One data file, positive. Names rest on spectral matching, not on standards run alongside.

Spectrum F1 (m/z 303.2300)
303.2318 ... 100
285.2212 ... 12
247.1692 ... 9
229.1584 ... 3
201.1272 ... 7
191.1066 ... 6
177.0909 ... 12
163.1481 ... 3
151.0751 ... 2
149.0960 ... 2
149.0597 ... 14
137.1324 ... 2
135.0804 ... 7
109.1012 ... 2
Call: Peaks explained: 285.2212 C20H29O+, 177.0909 C11H13O2+, 149.0597 C9H9O2+. Ion formula C20H31O2+; adduct and structure open. Confidence 0.99. tR 26.4 min.

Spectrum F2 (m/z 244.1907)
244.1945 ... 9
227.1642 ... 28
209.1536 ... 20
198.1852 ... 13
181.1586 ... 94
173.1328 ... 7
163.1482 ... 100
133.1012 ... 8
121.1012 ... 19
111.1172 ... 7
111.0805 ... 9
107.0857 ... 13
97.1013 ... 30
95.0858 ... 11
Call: Ion formula C13H26NO3+; adduct and structure open. Confidence 1.00. tR 27.6 min.

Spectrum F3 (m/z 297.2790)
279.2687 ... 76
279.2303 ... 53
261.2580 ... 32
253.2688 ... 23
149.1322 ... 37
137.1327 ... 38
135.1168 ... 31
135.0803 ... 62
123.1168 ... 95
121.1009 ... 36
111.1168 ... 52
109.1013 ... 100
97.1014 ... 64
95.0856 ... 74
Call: Fragment formulas: 279.2687 C19H35O+, 123.1168 C9H15+, 109.1013 C8H13+. Ion formula C19H37O2+; adduct and structure open. Confidence 1.00. tR 25.1 min.

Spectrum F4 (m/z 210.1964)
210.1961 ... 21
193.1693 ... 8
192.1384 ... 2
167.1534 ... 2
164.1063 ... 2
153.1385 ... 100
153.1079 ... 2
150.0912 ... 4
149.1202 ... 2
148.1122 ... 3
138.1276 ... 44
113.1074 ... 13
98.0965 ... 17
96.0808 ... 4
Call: Main product ions: 193.1693 C12H21N2+, 153.1385 C9H17N2+, 138.1276 C9H16N+, 113.1074 C6H13N2+, 98.0965 C6H12N+. Likely formula C12H23N3 ([M+H]+, ion C12H24N3+). Confidence 0.85. tR 25.2 min.

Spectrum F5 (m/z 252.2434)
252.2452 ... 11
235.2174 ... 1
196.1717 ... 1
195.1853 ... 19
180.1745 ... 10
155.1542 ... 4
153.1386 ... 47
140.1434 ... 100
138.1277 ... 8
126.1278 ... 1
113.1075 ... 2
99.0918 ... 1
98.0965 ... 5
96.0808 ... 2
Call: Assigned ions: 195.1853 C12H23N2+, 180.1745 C12H22N+, 153.1386 C9H17N2+, 140.1434 C9H18N+. Likely formula C15H29N3 ([M+H]+, ion C15H30N3+). Confidence 0.98. tR 25.5 min.

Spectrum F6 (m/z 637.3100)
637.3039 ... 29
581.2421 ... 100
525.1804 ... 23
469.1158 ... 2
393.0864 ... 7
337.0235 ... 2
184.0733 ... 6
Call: No annotation. tR 25.0 min.

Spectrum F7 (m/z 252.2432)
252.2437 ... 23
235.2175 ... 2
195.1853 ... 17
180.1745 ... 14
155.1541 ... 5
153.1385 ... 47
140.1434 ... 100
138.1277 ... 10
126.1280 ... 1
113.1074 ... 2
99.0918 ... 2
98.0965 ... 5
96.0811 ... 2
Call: Fragments: 153.1385 C9H17N2+, 140.1434 C9H18N+. Likely formula C15H29N3 ([M+H]+, ion C15H30N3+). Confidence 0.98. tR 26.6 min.

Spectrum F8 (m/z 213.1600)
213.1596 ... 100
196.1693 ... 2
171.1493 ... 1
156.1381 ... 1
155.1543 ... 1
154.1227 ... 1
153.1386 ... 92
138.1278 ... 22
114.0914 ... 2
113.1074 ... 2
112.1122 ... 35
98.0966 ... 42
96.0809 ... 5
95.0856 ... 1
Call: Peaks explained: 153.1386 C9H17N2+, 112.1122 C7H14N+, 98.0966 C6H12N+. Likely formula C11H20N2O2 ([M+H]+, ion C11H21N2O2+). Confidence 0.90. tR 26.7 min.

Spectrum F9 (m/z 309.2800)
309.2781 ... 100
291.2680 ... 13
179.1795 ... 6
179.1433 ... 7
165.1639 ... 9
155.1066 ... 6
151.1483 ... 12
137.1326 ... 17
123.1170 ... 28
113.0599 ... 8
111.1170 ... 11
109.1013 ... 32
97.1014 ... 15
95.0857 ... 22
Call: Fragments: 123.1170 C9H15+, 109.1013 C8H13+. Ion formula C20H37O2+; adduct and structure open. Confidence 1.00. tR 26.4 min.

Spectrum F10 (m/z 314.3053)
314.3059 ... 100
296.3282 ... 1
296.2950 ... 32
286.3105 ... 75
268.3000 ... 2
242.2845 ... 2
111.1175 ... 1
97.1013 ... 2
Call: Assigned ions: 296.2950 C19H38NO+, 286.3105 C18H40NO+. Likely formula C19H39NO2 ([M+H]+, ion C19H40NO2+). Confidence 0.82. tR 26.8 min.

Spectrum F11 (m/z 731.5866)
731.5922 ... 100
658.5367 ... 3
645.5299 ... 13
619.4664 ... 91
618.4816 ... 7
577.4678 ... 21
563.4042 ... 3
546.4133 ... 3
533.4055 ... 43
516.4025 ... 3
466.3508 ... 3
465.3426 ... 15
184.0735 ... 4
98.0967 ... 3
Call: Not annotated. tR 26.9 min.

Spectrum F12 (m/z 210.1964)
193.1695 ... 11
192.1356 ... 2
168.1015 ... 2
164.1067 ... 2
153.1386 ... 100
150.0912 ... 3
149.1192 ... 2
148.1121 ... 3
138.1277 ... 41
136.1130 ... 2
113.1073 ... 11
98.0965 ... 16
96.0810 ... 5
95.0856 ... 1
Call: Peaks explained: 193.1695 C12H21N2+, 153.1386 C9H17N2+, 138.1277 C9H16N+, 113.1073 C6H13N2+, 98.0965 C6H12N+, 96.0810 C6H10N+. Likely formula C12H23N3 ([M+H]+, ion C12H24N3+). Confidence 0.85. tR 27.4 min.

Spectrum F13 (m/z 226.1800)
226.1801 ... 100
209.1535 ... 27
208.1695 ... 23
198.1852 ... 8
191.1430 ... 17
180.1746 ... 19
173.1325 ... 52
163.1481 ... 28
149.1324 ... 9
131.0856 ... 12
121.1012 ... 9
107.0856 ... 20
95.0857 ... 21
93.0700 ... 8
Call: Fragment formulas: 209.1535 C13H21O2+, 173.1325 C13H17+, 163.1481 C12H19+. Ion formula C13H24NO2+; adduct and structure open. Confidence 1.00. tR 27.5 min.

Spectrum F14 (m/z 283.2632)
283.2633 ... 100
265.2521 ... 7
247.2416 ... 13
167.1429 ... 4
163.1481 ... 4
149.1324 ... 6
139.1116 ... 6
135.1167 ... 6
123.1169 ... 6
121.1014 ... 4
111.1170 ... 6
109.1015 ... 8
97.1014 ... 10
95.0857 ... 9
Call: Fragment formulas: 265.2521 C18H33O+, 247.2416 C18H31+, 135.1167 C10H15+, 109.1015 C8H13+, 97.1014 C7H13+, 95.0857 C7H11+. Likely formula C18H34O2 ([M+H]+, ion C18H35O2+). Confidence 0.73. tR 27.5 min.

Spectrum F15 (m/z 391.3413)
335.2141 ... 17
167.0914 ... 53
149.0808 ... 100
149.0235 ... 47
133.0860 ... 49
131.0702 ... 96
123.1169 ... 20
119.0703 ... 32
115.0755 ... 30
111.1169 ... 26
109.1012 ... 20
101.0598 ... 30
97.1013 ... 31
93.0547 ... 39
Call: Fragments: 149.0808 C6H13O4+, 131.0702 C6H11O3+. Likely formula C22H46O5 ([M+H]+, ion C22H47O5+). Confidence 0.98. tR 27.5 min.
Candidates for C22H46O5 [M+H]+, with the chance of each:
- CC(C)CCCC(C)CCCC(C)CCCOCC(O)COCC(O)CO, p=26%
- 3-(3-hexadecoxy-2-hydroxypropoxy)propane-1,2-diol, CCCCCCCCCCCCCCCCOCC(O)COCC(O)CO, p=14%
- not listed, p=60%

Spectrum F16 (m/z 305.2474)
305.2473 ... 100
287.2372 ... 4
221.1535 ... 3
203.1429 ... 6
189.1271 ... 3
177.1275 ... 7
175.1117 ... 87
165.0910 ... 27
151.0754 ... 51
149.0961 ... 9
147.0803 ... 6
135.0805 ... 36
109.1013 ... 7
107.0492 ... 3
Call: Fragment formulas: 175.1117 C12H15O+, 165.0910 C10H13O2+, 151.0754 C9H11O2+, 149.0961 C10H13O+, 135.0805 C9H11O+, 109.1013 C8H13+. Ion formula C20H33O2+; adduct and structure open. Confidence 1.00. tR 26.8 min.

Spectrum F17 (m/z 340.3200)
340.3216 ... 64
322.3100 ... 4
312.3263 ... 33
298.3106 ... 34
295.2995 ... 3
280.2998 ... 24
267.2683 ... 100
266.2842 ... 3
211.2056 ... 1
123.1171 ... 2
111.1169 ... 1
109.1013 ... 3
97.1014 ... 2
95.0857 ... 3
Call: Likely formula C21H41NO2 ([M+H]+, ion C21H42NO2+). Confidence 0.86. tR 25.6 min.

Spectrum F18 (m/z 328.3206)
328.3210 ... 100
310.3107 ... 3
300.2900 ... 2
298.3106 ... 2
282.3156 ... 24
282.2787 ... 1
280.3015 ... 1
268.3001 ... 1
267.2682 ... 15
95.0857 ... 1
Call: Peaks explained: 310.3107 C20H40NO+, 300.2900 C18H38NO2+, 298.3106 C19H40NO+, 282.3156 C19H40N+, 282.2787 C18H36NO+, 267.2682 C18H35O+. Likely formula C20H41NO2 ([M+H]+, ion C20H42NO2+). Confidence 0.99. tR 25.7 min.
Candidates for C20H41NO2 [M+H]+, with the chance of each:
- NAE 18:0, CCCCCCCCCCCCCCCCCC(=O)NCCO, p=14%
- not listed, p=86%

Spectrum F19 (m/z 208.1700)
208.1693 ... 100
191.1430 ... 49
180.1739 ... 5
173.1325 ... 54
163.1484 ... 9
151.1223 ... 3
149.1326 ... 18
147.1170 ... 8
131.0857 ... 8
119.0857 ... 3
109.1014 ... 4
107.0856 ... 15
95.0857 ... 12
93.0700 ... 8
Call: Main product ions: 191.1430 C13H19O+, 173.1325 C13H17+, 149.1326 C11H17+. Ion formula C13H22NO+; adduct and structure open. Confidence 0.99. tR 27.7 min.

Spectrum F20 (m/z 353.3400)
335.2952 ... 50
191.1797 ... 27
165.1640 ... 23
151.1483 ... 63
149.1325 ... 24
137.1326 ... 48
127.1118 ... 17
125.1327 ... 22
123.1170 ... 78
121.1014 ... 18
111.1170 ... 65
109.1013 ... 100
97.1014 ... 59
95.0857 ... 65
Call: Assigned ions: 123.1170 C9H15+, 109.1013 C8H13+. Likely formula C23H44O2 ([M+H]+, ion C23H45O2+). Confidence 0.91. tR 26.7 min.

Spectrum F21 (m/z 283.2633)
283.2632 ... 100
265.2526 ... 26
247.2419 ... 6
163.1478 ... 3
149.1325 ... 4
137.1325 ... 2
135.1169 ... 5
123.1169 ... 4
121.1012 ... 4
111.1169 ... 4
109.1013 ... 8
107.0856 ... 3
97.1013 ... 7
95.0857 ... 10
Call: Fragment formulas: 265.2526 C18H33O+, 247.2419 C18H31+, 135.1169 C10H15+, 109.1013 C8H13+, 97.1013 C7H13+, 95.0857 C7H11+. Likely formula C18H34O2 ([M+H]+, ion C18H35O2+). Confidence 0.92. tR 25.2 min.

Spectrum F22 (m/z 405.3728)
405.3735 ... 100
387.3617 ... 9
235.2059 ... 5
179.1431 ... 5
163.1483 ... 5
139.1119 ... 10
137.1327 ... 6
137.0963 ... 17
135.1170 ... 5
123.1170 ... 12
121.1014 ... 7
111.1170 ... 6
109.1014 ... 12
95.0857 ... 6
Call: Peaks explained: 139.1119 C9H15O+, 137.0963 C9H13O+, 123.1170 C9H15+, 109.1014 C8H13+. Tentative composition C27H49O2+. Confidence 0.80. tR 26.1 min.

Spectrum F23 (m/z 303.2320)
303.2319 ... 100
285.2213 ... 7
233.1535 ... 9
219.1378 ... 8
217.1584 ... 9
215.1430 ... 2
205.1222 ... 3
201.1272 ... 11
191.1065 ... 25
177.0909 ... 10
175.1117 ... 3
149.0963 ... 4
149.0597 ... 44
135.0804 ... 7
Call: Assigned ions: 201.1272 C14H17O+, 191.1065 C12H15O2+, 177.0909 C11H13O2+, 149.0597 C9H9O2+. Ion formula C20H31O2+; adduct and structure open. Confidence 0.99. tR 25.2 min.

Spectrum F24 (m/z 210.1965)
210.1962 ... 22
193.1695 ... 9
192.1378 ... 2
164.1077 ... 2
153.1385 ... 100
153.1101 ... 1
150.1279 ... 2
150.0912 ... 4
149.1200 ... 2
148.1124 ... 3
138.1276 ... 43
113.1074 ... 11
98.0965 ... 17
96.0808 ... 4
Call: Fragment formulas: 193.1695 C12H21N2+, 153.1385 C9H17N2+, 138.1276 C9H16N+, 113.1074 C6H13N2+, 98.0965 C6H12N+. Likely formula C12H23N3 ([M+H]+, ion C12H24N3+). Confidence 0.85. tR 26.3 min.

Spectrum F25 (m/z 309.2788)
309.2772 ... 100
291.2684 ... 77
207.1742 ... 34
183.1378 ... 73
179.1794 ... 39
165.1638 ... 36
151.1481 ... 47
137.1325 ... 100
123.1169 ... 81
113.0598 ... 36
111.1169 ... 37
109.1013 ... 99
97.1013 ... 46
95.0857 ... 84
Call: Main product ions: 137.1325 C10H17+, 123.1169 C9H15+, 109.1013 C8H13+, 95.0857 C7H11+. Ion formula C20H37O2+; adduct and structure open. Confidence 1.00. tR 27.5 min.

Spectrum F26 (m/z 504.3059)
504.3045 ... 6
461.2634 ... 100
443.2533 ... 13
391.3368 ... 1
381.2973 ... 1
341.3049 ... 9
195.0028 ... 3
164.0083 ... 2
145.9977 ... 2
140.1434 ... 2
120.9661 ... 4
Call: Peaks explained: 461.2634 C21H43NaO7P+, 443.2533 C21H41NaO6P+, 341.3049 C21H41O3+, 195.0028 C3H9NaO6P+, 164.0083 C2H8NNaO4P+, 145.9977 C2H6NNaO3P+. [M+Na]+ of LPE 18:0, C23H48NO7P; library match, given at the level the spectrum supports. Branching and the place of the chain on the backbone are not determined. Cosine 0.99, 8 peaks. tR 25.2 min.

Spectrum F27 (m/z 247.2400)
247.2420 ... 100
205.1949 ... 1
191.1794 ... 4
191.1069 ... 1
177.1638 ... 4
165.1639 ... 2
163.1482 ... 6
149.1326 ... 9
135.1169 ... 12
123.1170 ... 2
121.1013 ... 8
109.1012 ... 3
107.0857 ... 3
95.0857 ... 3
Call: Peaks explained: 191.1794 C14H23+, 177.1638 C13H21+, 163.1482 C12H19+, 149.1326 C11H17+, 135.1169 C10H15+, 121.1013 C9H13+. Ion formula C18H31+; adduct and structure open. Confidence 1.00. tR 26.0 min.

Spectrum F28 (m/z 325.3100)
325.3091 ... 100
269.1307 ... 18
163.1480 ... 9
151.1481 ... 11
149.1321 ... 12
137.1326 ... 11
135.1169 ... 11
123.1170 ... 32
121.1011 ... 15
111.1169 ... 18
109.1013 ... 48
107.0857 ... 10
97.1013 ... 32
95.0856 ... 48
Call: Main product ions: 123.1170 C9H15+, 121.1011 C9H13+, 111.1169 C8H15+, 109.1013 C8H13+, 97.1013 C7H13+, 95.0856 C7H11+. Likely formula C21H40O2 ([M+H]+, ion C21H41O2+). Confidence 0.89. tR 26.6 min.

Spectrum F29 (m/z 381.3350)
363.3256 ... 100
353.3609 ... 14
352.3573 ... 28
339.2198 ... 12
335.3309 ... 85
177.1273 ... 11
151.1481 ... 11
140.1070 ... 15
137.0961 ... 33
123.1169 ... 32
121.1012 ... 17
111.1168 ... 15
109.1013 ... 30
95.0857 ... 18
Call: Main product ions: 363.3256 C24H43O2+, 335.3309 C23H43O+, 137.0961 C9H13O+. Ion formula C24H45O3+; adduct and structure open. Confidence 0.99. tR 26.7 min.

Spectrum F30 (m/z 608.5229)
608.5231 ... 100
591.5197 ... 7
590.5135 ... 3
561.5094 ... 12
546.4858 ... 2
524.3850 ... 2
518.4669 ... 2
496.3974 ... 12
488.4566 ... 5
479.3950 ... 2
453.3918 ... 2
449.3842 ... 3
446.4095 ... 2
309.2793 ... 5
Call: Main product ions: 590.5135 C37H68NO4+, 496.3974 C29H54NO5+, 309.2793 C20H37O2+. Formula only (level 4): ion C37H70NO5+; adduct uncertain. tR 26.0 min.

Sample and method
Sample origin: Homo sapiens
Mass spectrometer: LTQ Orbitrap Velos
Sample: time: 12 h; material: primary human airway epithelial cells; treatment: icMERS-CoV infection; method: lipidomics LC-MS/MS positive mode, HSS T3 column, LTQ Orbitrap Velos
Dataset: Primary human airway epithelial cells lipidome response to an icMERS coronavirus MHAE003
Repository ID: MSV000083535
